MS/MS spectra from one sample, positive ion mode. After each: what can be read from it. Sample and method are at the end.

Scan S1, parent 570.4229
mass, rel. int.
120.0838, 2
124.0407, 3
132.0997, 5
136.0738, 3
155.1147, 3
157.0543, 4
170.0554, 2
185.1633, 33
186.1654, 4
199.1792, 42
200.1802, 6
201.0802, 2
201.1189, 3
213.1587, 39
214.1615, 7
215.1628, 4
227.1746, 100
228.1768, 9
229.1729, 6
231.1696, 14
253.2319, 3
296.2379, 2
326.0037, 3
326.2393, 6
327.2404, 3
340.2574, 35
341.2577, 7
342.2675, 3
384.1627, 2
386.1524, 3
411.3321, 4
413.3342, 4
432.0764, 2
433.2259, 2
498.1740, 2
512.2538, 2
C29H56N5O6+; most likely C29H55N5O6 as [M+H]+. No structure assigned. (p = 0.94). It comes off at 4.7 min.
Fragment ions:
- 185.1633 C10H21N2O+
- 199.1792 C11H23N2O+
- 213.1587 C11H21N2O2+
- 227.1746 C12H23N2O2+
- 231.1696 C11H23N2O3+
- 326.2393 C12H32N5O5+
- 340.2574 C18H34N3O3+

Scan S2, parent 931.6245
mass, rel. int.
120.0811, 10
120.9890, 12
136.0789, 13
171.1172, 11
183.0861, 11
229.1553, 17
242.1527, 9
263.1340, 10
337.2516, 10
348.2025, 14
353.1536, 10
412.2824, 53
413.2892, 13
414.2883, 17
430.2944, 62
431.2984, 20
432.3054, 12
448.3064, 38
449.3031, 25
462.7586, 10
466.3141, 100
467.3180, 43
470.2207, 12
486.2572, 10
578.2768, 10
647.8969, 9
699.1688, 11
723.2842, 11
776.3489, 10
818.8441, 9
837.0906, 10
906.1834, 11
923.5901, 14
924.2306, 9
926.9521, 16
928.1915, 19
The ion is C52H87N2O12+. (p = 1.00). It comes off at 5.1 min.
Fragment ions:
- 120.0811 C8H10N+
- 171.1172 C13H15+
- 183.0861 C6H15O6+
- 229.1553 C11H21N2O3+
- 242.1527 C16H20NO+
- 337.2516 C24H33O+
- 412.2824 C26H38NO3+
- 413.2892 C23H41O6+
- 430.2944 C26H40NO4+
- 449.3031 C30H41O3+
- 466.3141 C26H44NO6+
- 470.2207 C19H36NO12+

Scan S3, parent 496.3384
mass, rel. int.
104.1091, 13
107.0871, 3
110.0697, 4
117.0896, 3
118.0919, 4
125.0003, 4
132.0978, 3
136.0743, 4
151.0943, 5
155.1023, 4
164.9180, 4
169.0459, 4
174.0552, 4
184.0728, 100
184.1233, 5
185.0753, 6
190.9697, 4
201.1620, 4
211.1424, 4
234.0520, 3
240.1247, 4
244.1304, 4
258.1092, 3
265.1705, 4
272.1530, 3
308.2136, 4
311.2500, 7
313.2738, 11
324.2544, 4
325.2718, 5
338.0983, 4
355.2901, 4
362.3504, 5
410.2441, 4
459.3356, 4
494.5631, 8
The ion is C24H51NO7P+. (p = 0.97). It comes off at 6.1 min.
Fragment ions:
- 125.0003 C2H6O4P+
- 201.1620 C15H21+
- 313.2738 C19H37O3+
- 325.2718 C20H37O3+

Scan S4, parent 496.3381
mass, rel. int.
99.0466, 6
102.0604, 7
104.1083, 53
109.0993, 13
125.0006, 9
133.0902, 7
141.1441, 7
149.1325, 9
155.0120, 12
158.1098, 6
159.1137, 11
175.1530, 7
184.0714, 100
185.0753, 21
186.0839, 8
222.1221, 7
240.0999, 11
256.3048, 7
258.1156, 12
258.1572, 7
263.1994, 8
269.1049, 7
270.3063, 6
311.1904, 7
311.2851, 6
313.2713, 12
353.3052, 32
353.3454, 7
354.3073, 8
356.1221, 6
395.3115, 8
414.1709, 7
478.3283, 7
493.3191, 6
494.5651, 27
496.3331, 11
The ion is C24H51NO7P+. (p = 0.99). It comes off at 6.8 min.
Fragment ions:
- 149.1325 C11H17+
- 263.1994 C17H27O2+
- 313.2713 C19H37O3+
- 353.3052 C22H41O3+
- 395.3115 C24H43O4+
- 478.3283 C24H49NO6P+
- 496.3331 C24H51NO7P+ (precursor)

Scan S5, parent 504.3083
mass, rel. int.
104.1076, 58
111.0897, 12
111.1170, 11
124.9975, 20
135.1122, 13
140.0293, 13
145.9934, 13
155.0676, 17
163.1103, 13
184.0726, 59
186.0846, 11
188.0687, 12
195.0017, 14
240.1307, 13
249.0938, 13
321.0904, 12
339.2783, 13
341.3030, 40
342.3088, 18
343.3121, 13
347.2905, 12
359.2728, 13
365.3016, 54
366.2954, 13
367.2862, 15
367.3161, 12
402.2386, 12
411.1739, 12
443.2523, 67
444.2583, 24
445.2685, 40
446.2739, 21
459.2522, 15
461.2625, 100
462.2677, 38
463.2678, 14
lysophosphatidylcholine; LPC 17:3; C25H46NO7P; [M+H]+. It comes off at 6.8 min.
Fragment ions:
- 104.1076 C5H14NO+
- 111.1170 C8H15+
- 163.1103 C11H15O+
- 341.3030 C21H41O3+
- 365.3016 C23H41O3+
- 402.2386 C20H37NO5P+
- 443.2523 C23H40O6P+
- 445.2685 C23H42O6P+
- 459.2522 C23H40O7P+
- 461.2625 C23H42O7P+

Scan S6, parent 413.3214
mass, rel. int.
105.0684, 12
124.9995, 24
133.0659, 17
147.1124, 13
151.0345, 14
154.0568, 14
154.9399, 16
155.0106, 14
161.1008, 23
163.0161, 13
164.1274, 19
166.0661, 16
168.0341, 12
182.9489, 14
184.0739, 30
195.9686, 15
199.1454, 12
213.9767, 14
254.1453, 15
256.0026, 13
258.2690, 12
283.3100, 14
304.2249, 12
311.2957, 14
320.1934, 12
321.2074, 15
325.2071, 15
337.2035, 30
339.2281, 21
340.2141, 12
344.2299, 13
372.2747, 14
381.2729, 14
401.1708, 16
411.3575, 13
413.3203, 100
No annotation. It comes off at 7.6 min.

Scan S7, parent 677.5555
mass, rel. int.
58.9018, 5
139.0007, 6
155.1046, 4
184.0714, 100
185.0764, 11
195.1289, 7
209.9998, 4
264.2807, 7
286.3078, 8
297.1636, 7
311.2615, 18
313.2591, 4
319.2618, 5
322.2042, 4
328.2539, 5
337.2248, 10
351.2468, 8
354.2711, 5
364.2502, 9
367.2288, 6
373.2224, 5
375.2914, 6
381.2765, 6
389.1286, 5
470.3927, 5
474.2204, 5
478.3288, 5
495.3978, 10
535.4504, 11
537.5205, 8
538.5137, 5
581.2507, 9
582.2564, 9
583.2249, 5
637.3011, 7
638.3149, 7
Fragments are those of a sphingomyelin. Mass fits SM 32:0;O2, C37H77N2O6P, as [M+H]+. It comes off at 8.0 min.
Fragment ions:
- 286.3078 C18H40NO+
- 319.2618 C21H35O2+
- 381.2765 C19H42O5P+
- 478.3288 C24H49NO6P+
- 535.4504 C30H64O5P+
- 537.5205 C35H69O3+
- 538.5137 C34H68NO3+

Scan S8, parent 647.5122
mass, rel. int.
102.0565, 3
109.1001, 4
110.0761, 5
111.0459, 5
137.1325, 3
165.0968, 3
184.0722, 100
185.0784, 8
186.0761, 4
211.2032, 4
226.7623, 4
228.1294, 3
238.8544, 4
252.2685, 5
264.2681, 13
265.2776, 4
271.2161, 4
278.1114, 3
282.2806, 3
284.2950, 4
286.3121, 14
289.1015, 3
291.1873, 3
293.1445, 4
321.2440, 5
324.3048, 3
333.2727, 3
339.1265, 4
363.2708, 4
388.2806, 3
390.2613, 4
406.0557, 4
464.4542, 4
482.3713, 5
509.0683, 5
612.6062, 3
Fragments are those of a sphingomyelin. Mass fits SM 30:1;O2, C35H71N2O6P, as [M+H]+. It comes off at 8.5 min.
Fragment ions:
- 109.1001 C8H13+
- 252.2685 C17H34N+
- 264.2681 C18H34N+

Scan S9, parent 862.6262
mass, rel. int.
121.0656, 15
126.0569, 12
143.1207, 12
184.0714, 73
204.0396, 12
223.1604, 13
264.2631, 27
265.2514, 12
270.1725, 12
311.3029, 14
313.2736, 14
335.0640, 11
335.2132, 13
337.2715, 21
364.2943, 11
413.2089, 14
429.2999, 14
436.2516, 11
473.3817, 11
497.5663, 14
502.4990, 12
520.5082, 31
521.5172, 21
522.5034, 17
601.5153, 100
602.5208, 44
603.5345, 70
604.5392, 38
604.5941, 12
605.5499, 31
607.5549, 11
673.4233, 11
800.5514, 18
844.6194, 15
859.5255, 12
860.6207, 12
Level 3: PC 42:6 | C50H88NO8P | [M+H]+. It comes off at 8.6 min.
Fragment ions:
- 265.2514 C18H33O+
- 313.2736 C19H37O3+
- 337.2715 C21H37O3+
- 364.2943 C19H43NO3P+
- 429.2999 C27H41O4+
- 502.4990 C34H64NO+
- 520.5082 C34H66NO2+
- 522.5034 C37H64N+
- 601.5153 C39H69O4+
- 603.5345 C39H71O4+
- 605.5499 C39H73O4+
- 800.5514 C47H79NO7P+
- 844.6194 C50H87NO7P+

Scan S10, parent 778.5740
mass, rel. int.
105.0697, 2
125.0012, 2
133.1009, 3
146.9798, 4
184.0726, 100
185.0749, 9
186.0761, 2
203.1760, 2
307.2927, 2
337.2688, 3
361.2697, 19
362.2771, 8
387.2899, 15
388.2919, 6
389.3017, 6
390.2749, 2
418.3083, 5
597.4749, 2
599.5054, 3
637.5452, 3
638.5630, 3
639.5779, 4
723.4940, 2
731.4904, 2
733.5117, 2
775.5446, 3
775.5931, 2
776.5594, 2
C45H81NO7P+; most likely C45H80NO7P as [M+H]+. No structure assigned. (p = 0.93). It comes off at 8.8 min.
Fragment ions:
- 387.2899 C25H39O3+
- 389.3017 C25H41O3+

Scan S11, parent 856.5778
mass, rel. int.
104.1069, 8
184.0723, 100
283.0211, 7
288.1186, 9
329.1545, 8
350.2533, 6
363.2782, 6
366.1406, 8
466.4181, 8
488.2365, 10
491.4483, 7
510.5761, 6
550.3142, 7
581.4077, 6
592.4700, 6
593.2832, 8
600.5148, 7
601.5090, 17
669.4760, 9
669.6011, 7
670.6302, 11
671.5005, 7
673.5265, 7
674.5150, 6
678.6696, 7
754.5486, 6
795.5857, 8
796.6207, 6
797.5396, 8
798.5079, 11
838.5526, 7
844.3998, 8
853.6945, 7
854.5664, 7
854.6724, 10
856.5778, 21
Fragments are those of a phosphatidylcholine. Mass fits PC 42:9, C50H82NO8P, as [M+H]+. It comes off at 9.0 min.
Fragment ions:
- 104.1069 C5H14NO+
- 288.1186 C9H23NO7P+
- 329.1545 C23H21O2+
- 488.2365 C23H39NO8P+
- 581.4077 C37H58O3P+
- 670.6302 C48H80N+
- 673.5265 C42H74O4P+
- 674.5150 C44H68NO4+
- 754.5486 C46H77NO5P+
- 797.5396 C48H78O7P+
- 798.5079 C46H73NO8P+
- 856.5778 C50H83NO8P+ (precursor)

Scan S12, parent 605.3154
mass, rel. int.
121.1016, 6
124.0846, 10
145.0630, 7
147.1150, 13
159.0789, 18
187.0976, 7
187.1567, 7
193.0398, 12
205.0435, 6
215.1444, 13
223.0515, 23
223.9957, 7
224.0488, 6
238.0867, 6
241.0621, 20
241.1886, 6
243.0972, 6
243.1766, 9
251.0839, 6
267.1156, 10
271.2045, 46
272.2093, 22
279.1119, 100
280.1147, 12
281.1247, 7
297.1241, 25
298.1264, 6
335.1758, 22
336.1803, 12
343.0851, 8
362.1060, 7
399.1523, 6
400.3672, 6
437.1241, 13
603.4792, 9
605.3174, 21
[M+H]+ of C33H50O6P2. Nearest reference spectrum Bis (2,4-di-tert-butylphenyl) pentaerythritol diphosphite, CC(C)(C)c1ccc(OP2OCC3(CO2)COP(Oc2ccc(C(C)(C)C)cc2C(C)(C)C)OC3)c(C(C)(C)C)c1; the fit is partial, so an isomer is as likely. It comes off at 10.4 min.
Fragment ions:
- 159.0789 C11H11O+
- 223.0515 C11H12O3P+
- 271.2045 C19H27O+
- 605.3174 C33H51O6P2+ (precursor)

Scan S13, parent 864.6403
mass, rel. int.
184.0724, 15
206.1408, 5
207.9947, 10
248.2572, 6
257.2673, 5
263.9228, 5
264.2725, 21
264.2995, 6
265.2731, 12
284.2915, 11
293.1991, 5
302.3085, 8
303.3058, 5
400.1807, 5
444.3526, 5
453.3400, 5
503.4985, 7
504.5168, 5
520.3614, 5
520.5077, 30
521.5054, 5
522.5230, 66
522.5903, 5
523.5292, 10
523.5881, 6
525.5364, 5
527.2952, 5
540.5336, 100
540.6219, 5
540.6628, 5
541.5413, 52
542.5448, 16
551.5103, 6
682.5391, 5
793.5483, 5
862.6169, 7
C46H90NO13+; most likely C46H89NO13 as [M+H]+. No structure assigned. (p = 0.92). It comes off at 10.4 min.
Fragment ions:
- 400.1807 C15H30NO11+
- 453.3400 C23H49O8+
- 520.5077 C34H66NO2+
- 522.5230 C34H68NO2+
- 540.5336 C34H70NO3+
- 682.5391 C36H76NO10+

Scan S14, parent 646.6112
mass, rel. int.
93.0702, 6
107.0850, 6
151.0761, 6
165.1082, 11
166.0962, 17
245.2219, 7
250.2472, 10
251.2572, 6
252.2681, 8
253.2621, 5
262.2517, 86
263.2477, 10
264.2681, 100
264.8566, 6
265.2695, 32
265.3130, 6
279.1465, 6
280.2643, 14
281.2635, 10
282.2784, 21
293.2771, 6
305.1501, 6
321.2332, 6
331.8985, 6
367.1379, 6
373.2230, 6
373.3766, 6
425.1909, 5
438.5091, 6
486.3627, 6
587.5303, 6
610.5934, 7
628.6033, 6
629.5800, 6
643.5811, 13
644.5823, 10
ceramide; Cer 42:3;O2; C42H79NO3; [M+H]+. It comes off at 10.6 min.
Fragment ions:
- 93.0702 C7H9+
- 107.0850 C8H11+
- 252.2681 C17H34N+
- 262.2517 C18H32N+
- 264.2681 C18H34N+
- 280.2643 C18H34NO+
- 282.2784 C18H36NO+
- 610.5934 C42H76NO+
- 628.6033 C42H78NO2+
- 629.5800 C42H77O3+

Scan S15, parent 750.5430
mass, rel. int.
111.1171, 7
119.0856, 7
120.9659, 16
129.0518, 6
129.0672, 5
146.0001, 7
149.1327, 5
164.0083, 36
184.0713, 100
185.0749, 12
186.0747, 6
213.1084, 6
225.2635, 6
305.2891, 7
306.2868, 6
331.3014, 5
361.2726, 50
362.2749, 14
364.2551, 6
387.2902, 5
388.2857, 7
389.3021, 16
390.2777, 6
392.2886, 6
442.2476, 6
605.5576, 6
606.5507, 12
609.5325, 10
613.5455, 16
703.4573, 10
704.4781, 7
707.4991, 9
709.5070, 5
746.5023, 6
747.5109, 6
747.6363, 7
Precursor ion composition C43H77NO7P+; no structure assigned. It comes off at 11.2 min.
Fragment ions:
- 111.1171 C8H15+
- 119.0856 C9H11+
- 146.0001 C4H5NO3P+
- 149.1327 C11H17+
- 361.2726 C23H37O3+
- 388.2857 C24H38NO3+
- 389.3021 C25H41O3+
- 392.2886 C20H43NO4P+
- 609.5325 C38H74O3P+
- 707.4991 C41H72O7P+

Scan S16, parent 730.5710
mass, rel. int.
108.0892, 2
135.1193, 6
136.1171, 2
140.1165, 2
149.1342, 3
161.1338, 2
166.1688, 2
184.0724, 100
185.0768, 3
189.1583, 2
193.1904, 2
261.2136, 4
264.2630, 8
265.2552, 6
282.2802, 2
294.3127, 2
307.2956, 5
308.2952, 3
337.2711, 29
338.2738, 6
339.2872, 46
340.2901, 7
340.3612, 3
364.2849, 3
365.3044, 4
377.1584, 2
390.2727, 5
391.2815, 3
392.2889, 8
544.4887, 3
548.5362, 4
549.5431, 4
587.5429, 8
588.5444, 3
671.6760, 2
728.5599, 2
The ion is C41H81NO7P+. (p = 1.00). It comes off at 11.2 min.
Fragment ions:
- 337.2711 C21H37O3+
- 339.2872 C21H39O3+
- 365.3044 C23H41O3+
- 390.2727 C20H41NO4P+
- 392.2889 C20H43NO4P+

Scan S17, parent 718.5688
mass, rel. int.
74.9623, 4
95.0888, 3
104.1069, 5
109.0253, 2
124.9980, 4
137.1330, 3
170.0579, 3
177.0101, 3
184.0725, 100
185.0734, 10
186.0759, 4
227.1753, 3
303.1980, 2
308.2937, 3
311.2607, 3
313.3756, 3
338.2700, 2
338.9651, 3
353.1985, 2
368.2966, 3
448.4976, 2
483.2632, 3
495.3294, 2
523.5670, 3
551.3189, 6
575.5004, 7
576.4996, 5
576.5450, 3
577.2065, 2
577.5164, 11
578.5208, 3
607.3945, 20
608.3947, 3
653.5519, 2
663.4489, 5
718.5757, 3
[M+H]+ of PC O-32:1, C40H80NO7P (rule-based lipid annotation). It comes off at 11.4 min.
Fragment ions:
- 104.1069 C5H14NO+
- 575.5004 C37H67O4+
- 577.5164 C37H69O4+
- 718.5757 C40H81NO7P+ (precursor)

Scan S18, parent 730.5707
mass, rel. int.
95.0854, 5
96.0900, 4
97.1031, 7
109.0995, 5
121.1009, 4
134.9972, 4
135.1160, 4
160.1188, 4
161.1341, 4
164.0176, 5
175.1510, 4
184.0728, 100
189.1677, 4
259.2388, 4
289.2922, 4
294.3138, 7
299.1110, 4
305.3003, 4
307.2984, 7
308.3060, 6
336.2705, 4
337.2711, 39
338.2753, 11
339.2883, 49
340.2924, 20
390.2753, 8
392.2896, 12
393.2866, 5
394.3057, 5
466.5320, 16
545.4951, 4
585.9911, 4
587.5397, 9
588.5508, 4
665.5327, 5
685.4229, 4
The ion is C41H81NO7P+. Class: Glycerophospholipids. (p = 1.00). It comes off at 11.9 min.
Fragment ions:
- 95.0854 C7H11+
- 294.3138 C20H40N+
- 307.2984 C21H39O+
- 337.2711 C21H37O3+
- 339.2883 C21H39O3+
- 392.2896 C20H43NO4P+
- 394.3057 C20H45NO4P+
- 466.5320 C32H68N+
- 587.5397 C39H71O3+

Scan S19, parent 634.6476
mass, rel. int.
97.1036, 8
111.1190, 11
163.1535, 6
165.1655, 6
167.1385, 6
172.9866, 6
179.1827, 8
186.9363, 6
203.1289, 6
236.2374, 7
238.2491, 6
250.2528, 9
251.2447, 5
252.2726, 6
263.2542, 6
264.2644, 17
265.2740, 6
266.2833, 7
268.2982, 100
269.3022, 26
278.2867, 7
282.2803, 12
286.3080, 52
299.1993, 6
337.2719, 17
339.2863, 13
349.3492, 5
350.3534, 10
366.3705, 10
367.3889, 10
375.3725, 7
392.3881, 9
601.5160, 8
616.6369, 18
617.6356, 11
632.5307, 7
The ion is C42H84NO2+. (p = 0.97). It comes off at 12.1 min.
Fragment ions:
- 236.2374 C16H30N+
- 250.2528 C17H32N+
- 266.2833 C18H36N+
- 268.2982 C18H38N+
- 286.3080 C18H40NO+
- 366.3705 C24H48NO+
- 392.3881 C26H50NO+
- 616.6369 C42H82NO+
Ranked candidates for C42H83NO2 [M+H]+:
- N-[(2S,3R)-3-hydroxyoctadecan-2-yl]tetracos-15-enamide, CCCCCCCCC=CCCCCCCCCCCCCCC(=O)NC(C)C(O)CCCCCCCCCCCCCCC: 0.06
- N-[(E,2S,3R)-3-hydroxyoctadec-4-en-2-yl]tetracosanamide, CCCCCCCCCCCCCC=CC(O)C(C)NC(=O)CCCCCCCCCCCCCCCCCCCCCCC: 0.04
- not listed: 0.90

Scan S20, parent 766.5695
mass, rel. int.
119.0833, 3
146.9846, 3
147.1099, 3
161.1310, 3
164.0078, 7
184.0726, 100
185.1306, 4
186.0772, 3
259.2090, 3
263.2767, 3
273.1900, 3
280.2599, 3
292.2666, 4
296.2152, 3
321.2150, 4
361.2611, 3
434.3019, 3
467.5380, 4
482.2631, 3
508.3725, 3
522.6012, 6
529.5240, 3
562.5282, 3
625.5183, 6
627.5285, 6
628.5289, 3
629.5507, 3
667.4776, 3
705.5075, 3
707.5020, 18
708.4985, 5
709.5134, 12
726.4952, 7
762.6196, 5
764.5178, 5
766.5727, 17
The ion is C44H81NO7P+. Class: Glycerophospholipids. (p = 0.99). It comes off at 12.1 min.
Fragment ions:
- 707.5020 C41H72O7P+
- 708.4985 C40H71NO7P+
- 709.5134 C41H74O7P+
- 766.5727 C44H81NO7P+ (precursor)

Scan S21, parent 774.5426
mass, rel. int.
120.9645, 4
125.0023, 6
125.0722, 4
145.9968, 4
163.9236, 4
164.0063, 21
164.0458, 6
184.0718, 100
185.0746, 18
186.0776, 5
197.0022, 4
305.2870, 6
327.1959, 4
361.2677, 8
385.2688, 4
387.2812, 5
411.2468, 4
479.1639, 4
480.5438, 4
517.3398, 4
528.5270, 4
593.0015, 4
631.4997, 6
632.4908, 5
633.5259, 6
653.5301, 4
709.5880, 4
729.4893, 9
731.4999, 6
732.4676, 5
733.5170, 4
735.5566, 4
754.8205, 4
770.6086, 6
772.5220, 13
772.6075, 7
Precursor ion composition C45H77NO7P+; no structure assigned. It comes off at 12.5 min.
Fragment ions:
- 164.0458 C5H11NO3P+
- 385.2688 C18H42O6P+
- 517.3398 C31H50O4P+
- 633.5259 C43H69O3+
- 731.4999 C43H72O7P+
- 733.5170 C43H74O7P+

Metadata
Sample origin: Homo sapiens
MS platform: maXis
Material: cystic fibrosis sputum
Treatment: uncultured sputum
Clinical group: cystic fibrosis
Study: WinCF pH Experiment Dec 2015
